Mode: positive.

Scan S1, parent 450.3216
76.039|15% C2H6NO2+
81.069|10% C6H9+
93.070|9% C7H9+
105.070|12% C8H9+
107.085|12% C8H11+
119.085|12% C9H11+
158.081|15% C7H12NO3+
201.164|16% C15H21+
215.179|10% C16H23+
321.257|13% C24H33+
337.253|21%
339.268|31% C24H35O+
355.263|10%
412.285|22%
413.289|10%
414.300|100% C26H40NO3+ (loss of 2 H2O)
415.304|27%
430.295|14%
Call: Level 3: C26H43NO5 | [M+H]+ | Glycoursodeoxycholic acid or isomer | CC(CCC(=O)NCC(=O)O)C1CCC2C3C(O)CC4CC(O)CCC4(C)C3CCC12C Alternative with the same formula: glycodeoxycholic acid (CC(CCC(=O)NCC(=O)O)C1CCC2C3CCC4CC(O)CCC4(C)C3CC(O)C12C). Observed at 13.3 min.

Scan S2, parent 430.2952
76.039|33% C2H6NO2+
81.070|22% C6H9+
93.070|18% C7H9+
105.070|21% C8H9+
119.086|19% C9H11+
145.101|18% C11H13+
158.081|25% C7H12NO3+
159.117|17% C12H15+
213.163|23% C16H21+
319.242|29% C24H31+
337.252|100% C24H33O+ (loss of C2H7NO3)
338.256|25%
339.268|25% C24H35O+ (loss of C2H5NO3)
355.263|62% C24H35O2+ (loss of C2H5NO2)
412.284|65% C26H38NO3+ (loss of H2O)
413.289|20%
414.300|50%
430.295|57% C26H40NO4+ precursor
Call: The ion is C26H40NO4+. (p = 1.00). Observed at 13.3 min.

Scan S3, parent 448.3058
76.039|24% C2H6NO2+
93.070|16% C7H9+
105.070|22% C8H9+
107.085|15% C8H11+
119.085|18% C9H11+
158.081|15% C7H12NO3+
159.117|16% C12H15+
213.164|17% C16H21+
319.242|20% C24H31+
337.253|100% C24H33O+
338.256|27%
355.263|73% C24H35O2+ (loss of C2H7NO3)
356.267|18%
412.284|83% C26H38NO3+ (loss of 2 H2O)
413.288|27%
414.300|40%
430.295|97% C26H40NO4+ (loss of H2O)
431.298|29%
Call: The ion is C26H42NO5+. (p = 1.00). Observed at 13.3 min.

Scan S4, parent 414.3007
67.054|16% C5H7+
76.039|26% C2H6NO2+
81.070|25% C6H9+
91.054|18% C7H7+
93.070|25% C7H9+
95.086|20% C7H11+
105.070|29% C8H9+
107.086|26% C8H11+
119.085|23% C9H11+
135.116|15% C10H15+
158.081|18% C7H12NO3+
211.148|18% C16H19+
215.179|40% C16H23+
229.158|20% C16H21O+
321.258|48% C24H33+ (loss of C2H7NO3)
339.268|72% C24H35O+ (loss of C2H5NO2)
340.272|19%
414.300|100% C26H40NO3+ precursor
Call: The ion is C26H40NO3+. (p = 1.00). Observed at 13.4 min.

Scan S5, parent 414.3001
76.039|30% C2H6NO2+
81.070|20% C6H9+
91.054|19% C7H7+
93.070|24% C7H9+
95.085|21% C7H11+
105.070|34% C8H9+
107.085|23% C8H11+
119.085|27% C9H11+
147.117|19% C11H15+
158.081|22% C7H12NO3+
211.148|21% C16H19+
215.180|36% C16H23+
225.164|16% C17H21+
229.159|19% C16H21O+
321.258|42% C24H33+ (loss of C2H7NO3)
339.268|72% C24H35O+ (loss of C2H5NO2)
340.272|19%
414.301|100% C26H40NO3+ precursor
Call: The ion is C26H40NO3+. (p = 1.00). Observed at 13.5 min.

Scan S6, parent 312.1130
140.049|49% C10H6N+
141.052|7%
166.052|2%
167.060|100% C11H7N2+
168.064|14%
185.071|25% C11H9N2O+
186.074|3%
195.055|38% C12H7N2O+
196.059|4%
213.066|24%
214.069|4%
312.113|45% C20H14N3O+ precursor
Call: Ion C20H14N3O+, likely [M+H]+ of C20H13N3O; structure open. (p = 0.97). Observed at 14.0 min.
Possible structures for C20H13N3O [M+H]+ (probability): (1H-Indol-3-yl)(9H-pyrido[3,4-b]indol-1-yl)methanone, O=C(c1c[nH]c2ccccc12)c1nccc2c1[nH]c1ccccc12: 50% | Marinoquinoline F, O=C(c1c[nH]c2ccccc12)c1nc2ccccc2c2cc[nH]c12: 12% | none of these: 38%

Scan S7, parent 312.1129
140.049|52% C10H6N+
141.053|6%
166.052|3%
167.060|100% C11H7N2+
168.063|14%
185.071|38% C11H9N2O+
186.074|4%
195.055|45% C12H7N2O+
196.058|4%
213.066|29%
214.070|5%
312.113|46% C20H14N3O+ precursor
Call: Ion C20H14N3O+, likely [M+H]+ of C20H13N3O; structure open. (p = 0.97). Observed at 14.0 min.
Possible structures for C20H13N3O [M+H]+ (probability): (1H-Indol-3-yl)(9H-pyrido[3,4-b]indol-1-yl)methanone, O=C(c1c[nH]c2ccccc12)c1nccc2c1[nH]c1ccccc12: 50% | Marinoquinoline F, O=C(c1c[nH]c2ccccc12)c1nc2ccccc2c2cc[nH]c12: 12% | none of these: 38%

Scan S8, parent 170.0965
65.039|3% C5H5+
66.046|5%
92.050|18% C6H6N+ from *Nc1ccccc1
93.057|41% C6H7N+•
94.061|4%
152.062|3%
170.097|100% C12H12N+ precursor
Call: [M+H]+ of Diphenylamine (C12H11N); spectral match. c1(Nc2ccccc2)ccccc1. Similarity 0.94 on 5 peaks. Observed at 14.1 min.

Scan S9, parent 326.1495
98.985|5%
140.049|17% C10H6N+
167.060|74% C11H7N2+
168.063|7%
185.071|14% C11H9N2O+
195.055|10% C12H7N2O+
212.081|13% C12H10N3O+
213.067|7% C12H9N2O2+
280.144|100% C17H18N3O+ (loss of CH2O2)
281.147|19%
326.150|17% C18H20N3O3+ precursor
Call: Ion C18H20N3O3+, likely [M+H]+ of C18H19N3O3; structure open. (p = 0.99). Observed at 14.1 min.
Possible structures for C18H19N3O3 [M+H]+ (probability): CCC(C)C(NC(=O)c1cc2c(cn1)[nH]c1ccccc12)C(=O)O: 12% | CCC(C)C(NC(=O)c1nccc2c1[nH]c1ccccc12)C(=O)O (in silico): 9% | CC(C)CC(NC(=O)c1cc2c(cn1)[nH]c1ccccc12)C(=O)O: 5% | none of these: 74%

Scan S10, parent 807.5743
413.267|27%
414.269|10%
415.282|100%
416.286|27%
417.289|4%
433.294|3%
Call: The ion is C48H80NaO8+. (p = 1.00). Observed at 14.7 min.

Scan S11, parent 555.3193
177.029|3%
233.092|12% C8H19NaO4P+
289.155|100% C12H27NaO4P+
290.158|13%
307.164|3%
Call: The ion is C24H54NaO8P2+. (p = 0.98). Observed at 15.2 min.

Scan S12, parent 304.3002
58.065|2%
65.039|4% C5H5+
91.054|61% C7H7+
92.057|5%
109.064|3%
212.238|34% C14H30N+ (loss of C7H8)
213.241|4%
251.166|4%
304.300|100% C21H38N+ precursor
Call: Benzododecinium, CCCCCCCCCCCC[N+](C)(C)Cc1ccccc1 or a close isomer (C21H38N, [M]+). (p = 0.94). Observed at 15.3 min.
Possible structures for C21H38N [M]+ (probability): Benzododecinium, CCCCCCCCCCCC[N+](C)(C)Cc1ccccc1: 94% | none of these: 6%

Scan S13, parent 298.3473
71.086|3% C5H11+
74.096|49% C4H12N+
298.347|100% C20H44N+ precursor
Call: The ion is C20H44N+. (p = 1.00). Observed at 16.7 min.

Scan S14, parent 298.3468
74.096|51% C4H12N+
75.099|2%
85.101|2%
298.347|100% C20H44N+ precursor
Call: The ion is C20H44N+. (p = 0.99). Observed at 16.7 min.

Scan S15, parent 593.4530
69.070|4%
83.086|4%
84.081|66% C5H10N+
129.102|4%
147.113|6% C6H15N2O2+
153.127|5% C10H17O+
236.200|6% C15H26NO+
253.216|5% C16H29O2+
263.212|4%
281.222|14% C16H29N2O2+
295.227|16% C18H31O3+
299.233|100% C16H31N2O3+
300.236|21%
360.290|11% C23H38NO2+
378.302|15% C23H40NO3+
379.303|4%
423.321|5% C24H43N2O4+
575.445|4%
Call: Ion C34H61N2O6+, likely [M+H]+ of C34H60N2O6; structure open. (p = 0.76). Observed at 17.9 min.

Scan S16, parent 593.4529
69.070|5% C5H9+
84.081|66% C5H10N+
85.084|4%
129.102|3%
147.113|5% C6H15N2O2+
153.127|3%
236.202|5% C15H26NO+
253.217|7% C16H29O2+
263.212|4%
281.223|15% C16H29N2O2+
295.227|18% C18H31O3+
296.231|3%
299.233|100% C16H31N2O3+
300.236|19%
360.290|12% C23H38NO2+
378.301|15% C23H40NO3+
379.303|4%
423.322|4% C24H43N2O4+
Call: Ion C34H61N2O6+, likely [M+H]+ of C34H60N2O6; structure open. (p = 0.76). Observed at 17.9 min.

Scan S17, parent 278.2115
106.065|5% C7H8N+
134.060|31% C8H8NO+
150.055|39% C8H8NO2+
151.062|72% C8H9NO2+•
152.066|6%
166.086|77% C9H12NO2+
167.090|7%
278.212|100% C17H28NO2+ precursor
Call: Neutral formula C17H27NO2 ([M+H]+); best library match 2-Ethylhexyl 4-(dimethylamino)benzoate, SMILES C(C)CCC(CC)COC(=O)c1ccc(N(C)C)cc1. Alternative with the same formula: Terbucarb (CNC(=O)Oc1c(C(C)(C)C)cc(C)cc1C(C)(C)C). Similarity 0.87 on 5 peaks. Observed at 18.3 min.

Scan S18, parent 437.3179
154.066|17% C11H8N+
155.066|3%
181.076|100% C12H9N2+
182.080|14%
199.087|6% C12H11N2O+
437.317|13% C28H41N2O2+ precursor
Call: Ion C28H41N2O2+, likely [M+H]+ of C28H40N2O2; structure open. (p = 0.96). Observed at 19.1 min.
Possible structures for C28H40N2O2 [M+H]+ (probability): CCCCCCCCCCCCCCCC(=O)OCc1nccc2c1[nH]c1ccccc12 (in silico): 19% | none of these: 81%

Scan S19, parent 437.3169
154.065|17% C11H8N+
155.069|2%
181.076|100% C12H9N2+
182.079|12%
199.086|6% C12H11N2O+
437.317|13% C28H41N2O2+ precursor
Call: Ion C28H41N2O2+, likely [M+H]+ of C28H40N2O2; structure open. (p = 0.96). Observed at 19.2 min.
Possible structures for C28H40N2O2 [M+H]+ (probability): CCCCCCCCCCCCCCCC(=O)OCc1nccc2c1[nH]c1ccccc12 (in silico): 19% | none of these: 81%

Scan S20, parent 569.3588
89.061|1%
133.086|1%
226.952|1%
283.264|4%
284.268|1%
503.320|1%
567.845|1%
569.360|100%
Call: Unassigned. Observed at 19.8 min.

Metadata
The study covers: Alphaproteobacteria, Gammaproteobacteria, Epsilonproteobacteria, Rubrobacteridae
Mass spectrometer: maXis
This injection: material: bacterial cells; extract: acetone extract of biomass; method: C18 reversed phase, positive ESI, maXis QToF
Title: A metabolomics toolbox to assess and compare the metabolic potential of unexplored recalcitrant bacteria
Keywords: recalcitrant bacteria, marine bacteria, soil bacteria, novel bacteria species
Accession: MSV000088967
